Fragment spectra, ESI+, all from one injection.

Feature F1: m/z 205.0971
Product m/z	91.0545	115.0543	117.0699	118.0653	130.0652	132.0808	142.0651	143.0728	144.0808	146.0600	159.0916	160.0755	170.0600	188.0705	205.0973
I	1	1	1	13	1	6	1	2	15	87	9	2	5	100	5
ann	C7H7+	C9H7+ (C2H6N2O2 lost)	C9H9+ (C2H4N2O2 lost)	C8H8N+ (C3H5NO2 lost)	C9H8N+ (C2H5NO2 lost)	C9H10N+ (C2H3NO2 lost)	C10H8N+ (CH5NO2 lost)	-	C10H10N+ (CH3NO2 lost)	C9H8NO+ (C2H5NO lost)	C10H11N2+ (CH2O2 lost)	C10H10NO+ (CH3NO lost)	C11H8NO+ (H2O + NH3 lost)	C11H10NO2+ (NH3 lost)	precursor
Call: Tryptophan, C11H12N2O2, [M+H]+, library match (level 2). SMILES NC(Cc1c[nH]c2ccccc12)C(=O)O The isomer O=C(O)CNCc1c[nH]c2ccccc12 fits about as well. Class: Indoles and derivatives. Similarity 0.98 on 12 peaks. It comes off at 155 s.

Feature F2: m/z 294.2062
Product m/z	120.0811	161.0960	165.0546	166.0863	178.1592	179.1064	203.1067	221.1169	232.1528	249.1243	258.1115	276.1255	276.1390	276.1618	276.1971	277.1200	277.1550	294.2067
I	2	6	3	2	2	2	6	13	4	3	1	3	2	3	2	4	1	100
ann	C8H10N+	C11H13O+	C9H9O3+	C9H12NO2+	C12H20N+	C11H15O2+	-	C13H17O3+ (C4H11N lost)	-	-	-	-	-	-	C17H26NO2+ (H2O lost)	-	-	precursor
Call: C17H28NO3+; most likely C17H27NO3 as [M+H]+. No structure assigned. Estimated probability 0.98. It comes off at 174 s.
Ranked candidates for C17H27NO3 [M+H]+: 0.21 dopamine-C9:0, CCCCCCCCC(=O)NCCc1ccc(O)c(O)c1 | 0.79 something else

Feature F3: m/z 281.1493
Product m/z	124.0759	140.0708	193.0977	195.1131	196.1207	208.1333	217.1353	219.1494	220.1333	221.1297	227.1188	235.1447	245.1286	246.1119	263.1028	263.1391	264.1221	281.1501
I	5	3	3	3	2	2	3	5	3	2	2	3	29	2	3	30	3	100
ann	C7H10NO+	C7H10NO2+	C10H13N2O2+ (C4H8O2 lost)	C10H15N2O2+ (C4H6O2 lost)	-	C12H18NO2+ (C2H3NO2 lost)	-	C13H19N2O+ (CH2O3 lost)	C13H18NO2+ (CH3NO2 lost)	C12H17N2O2+ (C2H4O2 lost)	C14H15N2O+ (3 H2O lost)	C13H19N2O2+ (CH2O2 lost)	C14H17N2O2+ (2 H2O lost)	-	-	C14H19N2O3+ (H2O lost)	-	precursor
Call: Composition C14H21N2O4+; not identified further. Estimated probability 1.00. It comes off at 149 s.

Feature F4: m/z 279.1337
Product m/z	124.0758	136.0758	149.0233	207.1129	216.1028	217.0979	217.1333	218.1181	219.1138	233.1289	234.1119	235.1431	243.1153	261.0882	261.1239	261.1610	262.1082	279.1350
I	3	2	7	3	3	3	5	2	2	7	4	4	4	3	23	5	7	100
ann	C7H10NO+	C8H10NO+	C8H5O3+	C11H15N2O2+ (C3H4O2 lost)	C13H14NO2+ (CH5NO2 lost)	C12H13N2O2+ (C2H6O2 lost)	C13H17N2O+ (CH2O3 lost)	C13H16NO2+ (CH3NO2 lost)	C12H15N2O2+ (C2H4O2 lost)	C13H17N2O2+ (CH2O2 lost)	-	-	-	-	C14H17N2O3+ (H2O lost)	-	C14H16NO4+ (NH3 lost)	precursor
Call: Composition C14H19N2O4+; not identified further. Estimated probability 0.95. It comes off at 148 s.

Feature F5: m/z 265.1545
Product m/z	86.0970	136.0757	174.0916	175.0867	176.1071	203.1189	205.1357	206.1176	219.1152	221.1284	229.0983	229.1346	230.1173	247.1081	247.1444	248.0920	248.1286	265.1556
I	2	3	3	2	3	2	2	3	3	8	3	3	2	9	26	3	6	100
ann	C5H12N+	C8H10NO+	C11H12NO+ (C3H9NO2 lost)	C10H11N2O+ (C4H10O2 lost)	C11H14NO+ (C3H7NO2 lost)	C12H15N2O+ (C2H6O2 lost)	-	C12H16NO2+ (C2H5NO lost)	-	C12H17N2O2+ (C2H4O lost)	-	C14H17N2O+ (2 H2O lost)	C14H16NO2+ (H2O + NH3 lost)	-	C14H19N2O2+ (H2O lost)	-	C14H18NO3+ (NH3 lost)	precursor
Call: Composition C14H21N2O3+; not identified further. Estimated probability 0.99. It comes off at 169 s.

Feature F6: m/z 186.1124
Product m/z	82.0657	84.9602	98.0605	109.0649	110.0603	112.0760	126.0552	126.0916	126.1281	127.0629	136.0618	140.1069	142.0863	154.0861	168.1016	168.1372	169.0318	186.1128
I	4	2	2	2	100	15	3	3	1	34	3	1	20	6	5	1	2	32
ann	C5H8N+	-	-	-	C6H8NO+ (C3H8O2 lost)	C6H10NO+ (C3H6O2 lost)	-	-	-	-	-	-	C7H12NO2+ (C2H4O lost)	C8H12NO2+ (CH4O lost)	C9H14NO2+ (H2O lost)	-	-	precursor
Call: Composition C9H16NO3+; not identified further. Estimated probability 0.99. It comes off at 170 s.

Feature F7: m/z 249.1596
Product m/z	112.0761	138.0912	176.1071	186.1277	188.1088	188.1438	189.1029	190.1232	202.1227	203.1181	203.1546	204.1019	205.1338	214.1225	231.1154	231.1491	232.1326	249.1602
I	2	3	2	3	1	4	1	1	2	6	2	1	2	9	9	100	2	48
ann	-	-	-	-	-	-	-	-	-	C12H15N2O+ (C2H6O lost)	-	-	-	C14H16NO+ (H2O + NH3 lost)	-	C14H19N2O+ (H2O lost)	-	precursor
Call: C14H21N2O2+; most likely C14H20N2O2 as [M+H]+. No structure assigned. Estimated probability 0.73. It comes off at 146 s.

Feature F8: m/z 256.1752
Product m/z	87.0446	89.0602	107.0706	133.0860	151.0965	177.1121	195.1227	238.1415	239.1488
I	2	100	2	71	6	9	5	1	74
ann	-	C4H9O2+ (piece *CCOCCO)	-	-	C6H15O4+ (piece *OCCOCCOCCO)	C8H17O4+ (piece *CCOCCOCCOCCO)	C8H19O5+ (piece *OCCOCCOCCOCCO)	-	C10H23O6+ (NH3 lost)
Call: [M+NH4]+ of C10H22O6: pentaethylene glycol, OCCOCCOCCOCCOCCO. Likely class: Organooxygen compounds. Estimated probability 0.91. It comes off at 146 s.
Ranked candidates for C10H22O6 [M+NH4]+: 0.91 pentaethylene glycol, OCCOCCOCCOCCOCCO | 0.09 something else

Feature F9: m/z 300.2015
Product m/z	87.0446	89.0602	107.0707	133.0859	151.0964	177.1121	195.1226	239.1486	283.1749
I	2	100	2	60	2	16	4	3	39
ann	-	C4H9O2+ (piece *CCOCCO)	-	-	-	-	-	-	C12H27O7+ (NH3 lost)
Call: [M+NH4]+ of C12H26O7: Hexaethylene glycol, OCCOCCOCCOCCOCCOCCO. Estimated probability 0.95. It comes off at 168 s.
Ranked candidates for C12H26O7 [M+NH4]+: 0.95 Hexaethylene glycol, OCCOCCOCCOCCOCCOCCO | 0.05 something else

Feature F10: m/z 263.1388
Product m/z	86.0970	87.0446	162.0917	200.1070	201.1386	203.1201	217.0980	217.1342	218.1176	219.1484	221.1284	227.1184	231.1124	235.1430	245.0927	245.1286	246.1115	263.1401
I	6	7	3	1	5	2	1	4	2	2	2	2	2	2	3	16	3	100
ann	C5H12N+	C4H7O2+	C10H12NO+	C13H14NO+ (CH5NO2 lost)	C13H17N2+ (CH2O3 lost)	-	C12H13N2O2+ (C2H6O lost)	C13H17N2O+ (CH2O2 lost)	C13H16NO2+ (CH3NO lost)	-	C12H17N2O2+ (C2H2O lost)	C14H15N2O+ (2 H2O lost)	C13H15N2O2+ (CH4O lost)	-	-	C14H17N2O2+ (H2O lost)	-	precursor
Call: Composition C14H19N2O3+; not identified further. Estimated probability 0.99. It comes off at 151 s.

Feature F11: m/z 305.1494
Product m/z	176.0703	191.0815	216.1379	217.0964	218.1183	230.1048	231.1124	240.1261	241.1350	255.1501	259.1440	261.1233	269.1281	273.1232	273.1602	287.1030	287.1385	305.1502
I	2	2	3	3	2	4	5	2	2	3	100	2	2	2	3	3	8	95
ann	-	-	-	-	-	-	C13H15N2O2+ (C3H6O2 lost)	-	-	-	C15H19N2O2+ (CH2O2 lost)	-	-	-	-	-	-	precursor
Call: Composition C16H21N2O4+; not identified further. Estimated probability 1.00. It comes off at 152 s.
Ranked candidates for C16H20N2O4 [M+H]+: 0.06 O=C1CC2OCC=C3CN4CCC5(C(=O)O)C(N1)C2C3CC45 | 0.05 CCC1=C(C=C2NC(=O)C(CCC(=O)O)=C2C)NC(=O)C1C | 0.04 CCC1C(=O)NC(C=C2NC(=O)C(CCC(=O)O)=C2C)=C1C | 0.85 something else

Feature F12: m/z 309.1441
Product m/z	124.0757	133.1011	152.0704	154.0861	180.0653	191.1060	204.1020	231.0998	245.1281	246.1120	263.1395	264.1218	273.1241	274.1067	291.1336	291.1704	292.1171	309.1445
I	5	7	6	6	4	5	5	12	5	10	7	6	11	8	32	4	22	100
ann	C7H10NO+	-	C8H10NO2+	C8H12NO2+	C9H10NO3+	-	C12H14NO2+	-	C14H17N2O2+ (CH2O2 + H2O lost)	C14H16NO3+ (CH5NO2 lost)	C14H19N2O3+ (CH2O2 lost)	-	C15H17N2O3+ (2 H2O lost)	-	C15H19N2O4+ (H2O lost)	-	-	precursor
Call: Composition C15H21N2O5+; not identified further. Estimated probability 1.00. It comes off at 170 s.

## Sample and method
Source given for the study: environmental samples
Mass spectrometer: Q Exactive
Dose: 10 ng
Storage ph: 7
Setting: coastal seawater pier
Treatment: xenobiotic mix spike
Time: 20 h
Material: seawater extracted on PPL resin
Data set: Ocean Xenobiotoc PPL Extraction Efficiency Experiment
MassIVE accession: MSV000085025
